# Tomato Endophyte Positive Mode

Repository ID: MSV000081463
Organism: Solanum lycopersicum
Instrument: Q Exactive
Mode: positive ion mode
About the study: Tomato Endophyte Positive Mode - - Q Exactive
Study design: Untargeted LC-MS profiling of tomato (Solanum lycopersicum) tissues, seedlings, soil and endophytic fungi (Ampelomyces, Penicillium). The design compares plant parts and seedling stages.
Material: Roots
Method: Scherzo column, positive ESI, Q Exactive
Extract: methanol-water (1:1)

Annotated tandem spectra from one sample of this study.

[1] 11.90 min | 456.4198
74.0603  1 [C3H8NO+] / 81.0699  1 [C6H9+] / 95.0855  1 [C7H11+] / 107.0855  1 [C8H11+] / 119.0855  1 [C9H11+] / 122.0967  1 [C8H12N+] / 126.0913  2 [C7H12NO+] / 134.0962  1 [C9H12N+] / 140.1069  12 [C8H14NO+] / 152.1070  15 [C9H14NO+] / 166.1227  3 [C10H16NO+] / 438.2621  1 / 456.4199  100 [precursor]
ID: Ion formula probably C31H54NO+. Class: Steroids and steroid derivatives.

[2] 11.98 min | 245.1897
79.0544  24 [C6H7+] / 81.0700  19 [C6H9+] / 91.0542  41 [C7H7+] / 93.0699  24 [C7H9+] / 95.0855  14 [C7H11+] / 105.0699  43 [C8H9+] / 117.0698  19 [C9H9+] / 119.0855  38 [C9H11+] / 129.0697  19 [C10H9+] / 131.0855  18 [C10H11+] / 133.0649  15 [C9H9O+] / 133.1011  25 [C10H13+] / 143.0856  18 [C11H11+] / 157.1013  15 [C12H13+ loss of C5H12O] / 171.1169  14 [C13H15+ loss of C4H10O] / 175.1481  26 [C13H19+ loss of C4H6O] / 227.1796  21 [C17H23+ loss of H2O] / 245.1899  100 [precursor]
ID: Ion formula C17H25O+; adduct and structure open.

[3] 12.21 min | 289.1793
79.0544  7 [C6H7+] / 81.0699  5 [C6H9+] / 91.0543  8 [C7H7+] / 93.0699  4 [C7H9+] / 105.0699  6 [C8H9+] / 107.0492  4 [C7H7O+] / 107.0856  5 [C8H11+] / 117.0699  5 [C9H9+] / 119.0856  10 [C9H11+] / 131.0856  5 [C10H11+] / 135.0805  7 [C9H11O+] / 147.0805  5 [C10H11O+] / 159.0805  27 [C11H11O+] / 215.1430  5 / 233.1537  9 / 253.1586  4 [C18H21O+ loss of 2 H2O] / 271.1689  21 [C18H23O2+ loss of H2O] / 289.1795  100 [precursor]
ID: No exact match. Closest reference: Prostaglandin A1, CCCCCC(O)C=CC1C=CC(=O)C1CCCCCCC(=O)O ([M+H-H2O]+ 319.2268), shifted by -30.0470 (-C2H6). That gives C18H25O3+. The formula is firmer than the structure.

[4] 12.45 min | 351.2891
79.0544  21 [C6H7+] / 81.0700  49 [C6H9+] / 85.1013  22 [C6H13+] / 91.0542  18 [C7H7+] / 93.0699  34 [C7H9+] / 95.0855  46 [C7H11+] / 105.0699  17 [C8H9+] / 107.0855  25 [C8H11+] / 109.1012  22 [C8H13+] / 113.0960  17 [C7H13O+] / 119.0855  19 [C9H11+] / 121.1011  18 [C9H13+] / 147.1167  17 [C11H15+] / 161.1323  14 [C12H17+] / 165.1273  21 [C11H17O+] / 249.2213  18 / 277.2157  80 [C18H29O2+ loss of C4H10O] / 351.2897  100 [precursor]
ID: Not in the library, but it fragments like FA 18:3;O offset by +56.0626 = +C4H8. Ion C22H39O3+, neutral C22H38O3. The link is tentative.

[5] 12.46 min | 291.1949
79.0544  56 [C6H7+] / 81.0700  60 [C6H9+] / 91.0542  35 [C7H7+] / 93.0699  100 [C7H9+] / 95.0855  62 [C7H11+] / 105.0698  32 [C8H9+] / 107.0491  48 [C7H7O+] / 107.0855  70 [C8H11+] / 109.1012  36 [C8H13+] / 119.0856  39 [C9H11+] / 121.1011  44 [C9H13+] / 133.1012  32 [C10H13+] / 135.1167  44 [C10H15+] / 149.0961  36 [C10H13O+] / 149.1325  31 [C11H17+] / 165.0909  30 [C10H13O2+] / 179.1068  37 [C11H15O2+] / 291.1951  100 [precursor]
ID: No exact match. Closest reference: FA 18:4 ([M+H]+ 277.2162), shifted by +13.9793 (+O -H2). Likely C18H26O3, observed as [M+H]+. Probably CH2 oxidized to a carbonyl; the site is not known. The link is tentative.

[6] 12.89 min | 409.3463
81.0700  28 [C6H9+] / 93.0699  29 [C7H9+] / 95.0855  62 [C7H11+] / 105.0699  26 [C8H9+] / 107.0855  54 [C8H11+] / 109.1012  33 [C8H13+] / 119.0855  26 [C9H11+] / 121.1012  49 [C9H13+] / 133.1011  31 [C10H13+] / 135.1168  22 [C10H15+] / 147.1168  25 [C11H15+] / 149.1325  38 [C11H17+] / 163.1482  28 [C12H19+] / 175.1481  29 [C13H19+] / 177.1638  47 [C13H21+] / 203.1795  100 [C15H23+] / 205.1588  53 [C14H21O+] / 409.3449  53 [precursor]
ID: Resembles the [M+H-H2O]+ spectrum of Katonic acid (CC1(C(=O)O)CCC2(C)CCC3(C)C(=CCC4C5(C)CCC(O)C(C)(C)C5CCC43C)C2C1, m/z 439.3571); the precursor differs by -CH2O. That gives C29H45O+. Treat the relationship as a lead only.

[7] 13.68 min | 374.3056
91.0542  12 / 119.0491  12 [C8H7O+] / 136.0757  100 [C8H10NO+] / 374.3058  10 [precursor]
ID: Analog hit: C16 0 N-Acyl 2-phenylethylamine | CCCCCCCCCCCCCCCC(=O)NCCc1ccccc1 | [M+H]+ | delta +13.9793 | +O -H2. Formula C24H39NO2, [M+H]+. Most simply CH2 oxidized to a carbonyl, position undetermined. Treat the relationship as a lead only.

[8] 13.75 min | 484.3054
79.0545  17 [C6H7+] / 81.0700  9 [C6H9+] / 83.0857  19 [C6H11+] / 91.0543  15 [C7H7+] / 97.1012  58 [C7H13+] / 107.0855  28 [C8H11+] / 125.0962  55 [C8H13O+] / 135.0804  13 [C9H11O+] / 153.0912  12 [C9H13O2+] / 217.1434  22 [C11H21O4+] / 240.1748  44 [C17H22N+] / 286.1797  100 [C18H24NO2+] / 312.1594  11 [C19H22NO3+] / 392.2584  20 [C26H34NO2+ loss of C3H8O3] / 410.2689  19 [C26H36NO3+ loss of C3H6O2] / 438.2555  22 / 466.2955  15 [C29H40NO4+ loss of H2O] / 484.3102  9 [precursor]
ID: Ion formula C29H42NO5+; adduct and structure open.
